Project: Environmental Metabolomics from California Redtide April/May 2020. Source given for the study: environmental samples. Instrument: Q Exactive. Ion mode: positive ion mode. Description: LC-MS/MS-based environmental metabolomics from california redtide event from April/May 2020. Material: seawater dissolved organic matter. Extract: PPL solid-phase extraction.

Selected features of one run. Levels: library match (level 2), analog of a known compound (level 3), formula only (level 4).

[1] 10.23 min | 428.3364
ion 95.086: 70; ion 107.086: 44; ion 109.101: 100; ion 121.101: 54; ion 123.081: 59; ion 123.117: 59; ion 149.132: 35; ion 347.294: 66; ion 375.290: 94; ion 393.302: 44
Composition C24H46NO5+; not identified further.
Annotated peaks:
  m/z 375.290 C24H39O3+
  m/z 347.294 C23H39O2+
  m/z 149.132 C11H17+
  m/z 109.101 C8H13+
  m/z 107.086 C8H11+
  m/z 95.086 C7H11+

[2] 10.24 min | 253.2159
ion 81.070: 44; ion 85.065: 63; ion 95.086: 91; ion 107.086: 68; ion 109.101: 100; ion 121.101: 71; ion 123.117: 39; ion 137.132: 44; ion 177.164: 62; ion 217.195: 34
Composition C16H29O2+; not identified further.
Annotated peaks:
  m/z 217.195 C16H25+
  m/z 177.164 C13H21+
  m/z 137.132 C10H17+
  m/z 109.101 C8H13+
  m/z 107.086 C8H11+
  m/z 95.086 C7H11+
  m/z 85.065 C5H9O+
  m/z 81.070 C6H9+

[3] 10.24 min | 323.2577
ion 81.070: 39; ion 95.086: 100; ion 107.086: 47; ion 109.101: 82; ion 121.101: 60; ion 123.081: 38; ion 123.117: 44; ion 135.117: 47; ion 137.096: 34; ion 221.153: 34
Composition C20H35O3+; not identified further.
Annotated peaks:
  m/z 221.153 C14H21O2+
  m/z 109.101 C8H13+
  m/z 107.086 C8H11+
  m/z 95.086 C7H11+
  m/z 81.070 C6H9+

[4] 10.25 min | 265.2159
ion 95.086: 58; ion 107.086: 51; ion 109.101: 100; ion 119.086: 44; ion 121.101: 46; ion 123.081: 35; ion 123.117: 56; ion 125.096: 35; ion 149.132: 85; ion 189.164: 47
Composition C17H29O2+; not identified further.
Annotated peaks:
  m/z 189.164 C14H21+
  m/z 149.132 C11H17+
  m/z 125.096 C8H13O+
  m/z 119.086 C9H11+
  m/z 109.101 C8H13+
  m/z 107.086 C8H11+
  m/z 95.086 C7H11+

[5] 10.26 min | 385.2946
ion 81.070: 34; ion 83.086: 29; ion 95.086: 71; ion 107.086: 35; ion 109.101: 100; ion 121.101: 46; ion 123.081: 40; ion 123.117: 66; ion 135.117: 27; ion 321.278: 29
Likely formula C22H40O5 ([M+H]+, ion C22H41O5+).
Annotated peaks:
  m/z 109.101 C8H13+
  m/z 107.086 C8H11+
  m/z 95.086 C7H11+
  m/z 83.086 C6H11+
  m/z 81.070 C6H9+

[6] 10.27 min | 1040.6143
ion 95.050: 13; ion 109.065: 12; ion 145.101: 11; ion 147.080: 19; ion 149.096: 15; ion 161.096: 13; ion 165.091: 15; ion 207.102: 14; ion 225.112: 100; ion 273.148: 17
Likely formula C54H86O18 ([M+NH4]+, ion C54H90NO18+).
Annotated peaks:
  m/z 273.148 C17H21O3+
  m/z 225.112 C12H17O4+
  m/z 207.102 C12H15O3+
  m/z 165.091 C10H13O2+
  m/z 161.096 C11H13O+
  m/z 147.080 C10H11O+
  m/z 145.101 C11H13+
  m/z 109.065 C7H9O+
  m/z 95.050 C6H7O+

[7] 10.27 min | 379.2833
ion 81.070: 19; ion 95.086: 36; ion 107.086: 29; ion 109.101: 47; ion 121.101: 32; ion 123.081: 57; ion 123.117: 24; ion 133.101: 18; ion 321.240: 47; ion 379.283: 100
Composition C23H39O4+; not identified further.
Annotated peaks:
  m/z 379.283 precursor
  m/z 109.101 C8H13+
  m/z 107.086 C8H11+
  m/z 95.086 C7H11+
  m/z 81.070 C6H9+

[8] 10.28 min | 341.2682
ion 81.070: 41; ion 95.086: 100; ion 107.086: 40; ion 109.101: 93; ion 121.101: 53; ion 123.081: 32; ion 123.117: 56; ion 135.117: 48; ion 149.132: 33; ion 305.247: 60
Composition C20H37O4+; not identified further.
Annotated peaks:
  m/z 149.132 C11H17+
  m/z 109.101 C8H13+
  m/z 107.086 C8H11+
  m/z 95.086 C7H11+
  m/z 81.070 C6H9+

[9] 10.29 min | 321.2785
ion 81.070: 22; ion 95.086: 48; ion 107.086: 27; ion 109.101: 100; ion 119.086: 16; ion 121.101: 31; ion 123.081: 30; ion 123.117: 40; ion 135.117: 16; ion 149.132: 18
Composition C21H37O2+; not identified further. Co-elutes with 5, which gives this ion as a fragment: possibly formed in the source.
Annotated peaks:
  m/z 149.132 C11H17+
  m/z 119.086 C9H11+
  m/z 109.101 C8H13+
  m/z 107.086 C8H11+
  m/z 95.086 C7H11+
  m/z 81.070 C6H9+

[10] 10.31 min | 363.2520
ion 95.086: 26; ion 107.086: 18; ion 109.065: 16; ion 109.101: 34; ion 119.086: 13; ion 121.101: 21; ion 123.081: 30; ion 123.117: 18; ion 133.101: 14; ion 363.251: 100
Unknown.

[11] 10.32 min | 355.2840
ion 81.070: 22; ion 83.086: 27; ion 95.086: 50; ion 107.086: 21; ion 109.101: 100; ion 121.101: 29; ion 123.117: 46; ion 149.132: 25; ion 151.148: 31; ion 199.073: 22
Level 3: related to FA 20:2, with +CH2O2 (+46.0055 Da). Ion C21H39O4+, neutral C21H38O4. The formula is firmer than the structure.
Annotated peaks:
  m/z 151.148 C11H19+
  m/z 149.132 C11H17+
  m/z 109.101 C8H13+
  m/z 107.086 C8H11+
  m/z 95.086 C7H11+
  m/z 83.086 C6H11+
  m/z 81.070 C6H9+

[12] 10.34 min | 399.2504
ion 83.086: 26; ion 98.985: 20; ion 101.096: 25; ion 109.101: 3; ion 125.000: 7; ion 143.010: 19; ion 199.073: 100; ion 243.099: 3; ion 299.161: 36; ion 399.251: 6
[M+H]+ of Tri(butoxyethyl)phosphate (C18H39O7P); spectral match. CCCCOCCOP(=O)(OCCOCCCC)OCCOCCCC. Compound class: Organic acids and derivatives / Organic phosphoric acids and derivatives.
Annotated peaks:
  m/z 399.251 precursor
  m/z 243.099 C8H20O6P+
  m/z 199.073 C6H16O5P+
  m/z 143.010 C2H8O5P+
  m/z 125.000 C2H6O4P+
  m/z 101.096 C6H13O+
  m/z 98.985 H4O4P+
  m/z 83.086 C6H11+

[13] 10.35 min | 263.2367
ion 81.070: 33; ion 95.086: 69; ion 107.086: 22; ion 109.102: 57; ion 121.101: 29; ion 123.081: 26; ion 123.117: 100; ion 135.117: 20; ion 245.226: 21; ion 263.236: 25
Composition C18H31O+; not identified further.
Annotated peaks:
  m/z 263.236 precursor
  m/z 245.226 C18H29+
  m/z 109.102 C8H13+
  m/z 107.086 C8H11+
  m/z 95.086 C7H11+
  m/z 81.070 C6H9+

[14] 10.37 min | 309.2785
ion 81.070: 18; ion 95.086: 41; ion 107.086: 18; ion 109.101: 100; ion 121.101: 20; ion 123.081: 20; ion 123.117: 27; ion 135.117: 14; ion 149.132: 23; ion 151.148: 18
Likely formula C20H36O2 ([M+H]+, ion C20H37O2+).
Annotated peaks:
  m/z 151.148 C11H19+
  m/z 149.132 C11H17+
  m/z 109.101 C8H13+
  m/z 107.086 C8H11+
  m/z 95.086 C7H11+
  m/z 81.070 C6H9+

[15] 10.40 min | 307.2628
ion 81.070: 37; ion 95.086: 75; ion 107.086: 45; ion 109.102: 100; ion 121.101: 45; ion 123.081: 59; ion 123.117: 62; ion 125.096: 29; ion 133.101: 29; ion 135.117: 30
Composition C20H35O2+; not identified further.
Annotated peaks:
  m/z 125.096 C8H13O+
  m/z 109.102 C8H13+
  m/z 107.086 C8H11+
  m/z 95.086 C7H11+
  m/z 81.070 C6H9+

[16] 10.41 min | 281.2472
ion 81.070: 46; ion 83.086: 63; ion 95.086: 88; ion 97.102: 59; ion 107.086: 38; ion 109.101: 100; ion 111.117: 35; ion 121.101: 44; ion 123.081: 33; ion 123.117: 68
Composition C18H33O2+; not identified further. Class: Fatty Acyls.
Annotated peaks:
  m/z 111.117 C8H15+
  m/z 109.101 C8H13+
  m/z 107.086 C8H11+
  m/z 97.102 C7H13+
  m/z 95.086 C7H11+
  m/z 83.086 C6H11+
  m/z 81.070 C6H9+

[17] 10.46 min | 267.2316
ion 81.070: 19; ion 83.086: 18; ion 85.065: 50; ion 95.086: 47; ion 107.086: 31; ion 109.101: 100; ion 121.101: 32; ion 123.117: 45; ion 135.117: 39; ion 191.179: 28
Composition C17H31O2+; not identified further.
Annotated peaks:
  m/z 191.179 C14H23+
  m/z 109.101 C8H13+
  m/z 107.086 C8H11+
  m/z 95.086 C7H11+
  m/z 85.065 C5H9O+
  m/z 83.086 C6H11+
  m/z 81.070 C6H9+

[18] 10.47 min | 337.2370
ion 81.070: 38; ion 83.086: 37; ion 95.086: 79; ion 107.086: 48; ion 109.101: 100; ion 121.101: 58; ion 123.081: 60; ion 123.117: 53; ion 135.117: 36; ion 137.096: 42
Composition C20H33O4+; not identified further.
Annotated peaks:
  m/z 109.101 C8H13+
  m/z 107.086 C8H11+
  m/z 95.086 C7H11+
  m/z 83.086 C6H11+
  m/z 81.070 C6H9+

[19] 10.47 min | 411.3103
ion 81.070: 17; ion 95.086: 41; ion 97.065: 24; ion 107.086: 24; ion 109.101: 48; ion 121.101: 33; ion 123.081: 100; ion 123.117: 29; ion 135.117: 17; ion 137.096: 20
Likely formula C24H42O5 ([M+H]+, ion C24H43O5+).
Annotated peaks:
  m/z 109.101 C8H13+
  m/z 107.086 C8H11+
  m/z 97.065 C6H9O+
  m/z 95.086 C7H11+
  m/z 81.070 C6H9+

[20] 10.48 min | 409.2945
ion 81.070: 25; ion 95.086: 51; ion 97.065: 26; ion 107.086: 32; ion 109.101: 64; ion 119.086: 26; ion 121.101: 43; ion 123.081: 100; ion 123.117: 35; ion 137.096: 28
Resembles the [M+H]+ spectrum of MG 18:3 (m/z 353.2686); the precursor differs by +C3H4O. So [M+H]+ of C24H40O5. The formula is firmer than the structure.
Annotated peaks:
  m/z 119.086 C9H11+
  m/z 109.101 C8H13+
  m/z 107.086 C8H11+
  m/z 95.086 C7H11+
  m/z 81.070 C6H9+

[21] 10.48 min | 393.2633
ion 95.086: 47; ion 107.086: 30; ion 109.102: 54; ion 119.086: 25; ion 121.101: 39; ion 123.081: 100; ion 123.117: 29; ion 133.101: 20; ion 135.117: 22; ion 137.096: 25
Composition C23H37O5+; not identified further. Another ion of the same compound would help confirm this.
Annotated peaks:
  m/z 119.086 C9H11+
  m/z 109.102 C8H13+
  m/z 107.086 C8H11+
  m/z 95.086 C7H11+

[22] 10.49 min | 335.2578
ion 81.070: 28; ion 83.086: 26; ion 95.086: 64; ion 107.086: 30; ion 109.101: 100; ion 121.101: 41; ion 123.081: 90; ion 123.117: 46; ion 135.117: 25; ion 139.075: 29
Composition C21H35O3+; not identified further.
Annotated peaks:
  m/z 139.075 C8H11O2+
  m/z 109.101 C8H13+
  m/z 107.086 C8H11+
  m/z 95.086 C7H11+
  m/z 83.086 C6H11+
  m/z 81.070 C6H9+

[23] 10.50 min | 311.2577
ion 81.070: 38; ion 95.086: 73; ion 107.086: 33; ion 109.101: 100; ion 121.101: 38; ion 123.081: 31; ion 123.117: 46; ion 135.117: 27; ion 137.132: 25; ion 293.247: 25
Composition C19H35O3+; not identified further.
Annotated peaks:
  m/z 137.132 C10H17+
  m/z 109.101 C8H13+
  m/z 107.086 C8H11+
  m/z 95.086 C7H11+
  m/z 81.070 C6H9+

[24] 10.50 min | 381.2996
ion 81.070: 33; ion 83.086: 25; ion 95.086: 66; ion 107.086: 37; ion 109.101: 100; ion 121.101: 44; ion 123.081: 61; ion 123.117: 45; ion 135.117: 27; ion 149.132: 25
Composition C23H41O4+; not identified further.
Annotated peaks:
  m/z 149.132 C11H17+
  m/z 109.101 C8H13+
  m/z 107.086 C8H11+
  m/z 95.086 C7H11+
  m/z 83.086 C6H11+
  m/z 81.070 C6H9+

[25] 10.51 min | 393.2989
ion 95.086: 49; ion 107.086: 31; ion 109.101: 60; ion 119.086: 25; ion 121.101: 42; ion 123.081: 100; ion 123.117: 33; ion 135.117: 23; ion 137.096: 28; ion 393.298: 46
Composition C24H41O4+; not identified further.
Annotated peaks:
  m/z 393.298 precursor
  m/z 119.086 C9H11+
  m/z 109.101 C8H13+
  m/z 107.086 C8H11+
  m/z 95.086 C7H11+

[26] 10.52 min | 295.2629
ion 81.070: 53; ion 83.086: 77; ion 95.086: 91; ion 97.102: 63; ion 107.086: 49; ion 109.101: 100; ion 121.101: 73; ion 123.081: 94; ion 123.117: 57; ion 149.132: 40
Composition C19H35O2+; not identified further.
Annotated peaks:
  m/z 149.132 C11H17+
  m/z 109.101 C8H13+
  m/z 107.086 C8H11+
  m/z 97.102 C7H13+
  m/z 95.086 C7H11+
  m/z 83.086 C6H11+
  m/z 81.070 C6H9+

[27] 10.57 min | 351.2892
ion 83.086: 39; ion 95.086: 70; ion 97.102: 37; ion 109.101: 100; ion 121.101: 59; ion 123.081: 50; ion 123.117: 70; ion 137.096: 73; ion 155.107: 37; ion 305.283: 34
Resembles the [M+H]+ spectrum of FA 18:2 (m/z 281.2475); the precursor differs by +C4H6O. Ion C22H39O3+, neutral C22H38O3. The formula is firmer than the structure.
Annotated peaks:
  m/z 109.101 C8H13+
  m/z 97.102 C7H13+
  m/z 95.086 C7H11+
  m/z 83.086 C6H11+

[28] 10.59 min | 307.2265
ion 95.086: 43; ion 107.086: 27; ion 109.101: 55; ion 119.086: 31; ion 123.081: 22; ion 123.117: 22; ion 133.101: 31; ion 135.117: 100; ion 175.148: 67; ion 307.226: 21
Composition C19H31O3+; not identified further.
Annotated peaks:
  m/z 307.226 precursor
  m/z 175.148 C13H19+
  m/z 119.086 C9H11+
  m/z 109.101 C8H13+
  m/z 107.086 C8H11+
  m/z 95.086 C7H11+

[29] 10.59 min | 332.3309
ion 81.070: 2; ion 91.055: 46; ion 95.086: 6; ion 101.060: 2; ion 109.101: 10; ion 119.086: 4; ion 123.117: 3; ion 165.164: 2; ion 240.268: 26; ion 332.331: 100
Composition C23H42N+; not identified further. Class: Benzene and substituted derivatives.
Annotated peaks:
  m/z 332.331 precursor
  m/z 240.268 C16H34N+
  m/z 165.164 C12H21+
  m/z 119.086 C9H11+
  m/z 109.101 C8H13+
  m/z 95.086 C7H11+
  m/z 91.055 C7H7+
  m/z 81.070 C6H9+

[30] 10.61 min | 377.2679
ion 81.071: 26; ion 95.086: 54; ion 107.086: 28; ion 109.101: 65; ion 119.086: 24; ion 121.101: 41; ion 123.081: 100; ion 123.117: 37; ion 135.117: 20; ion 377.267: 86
No annotation.
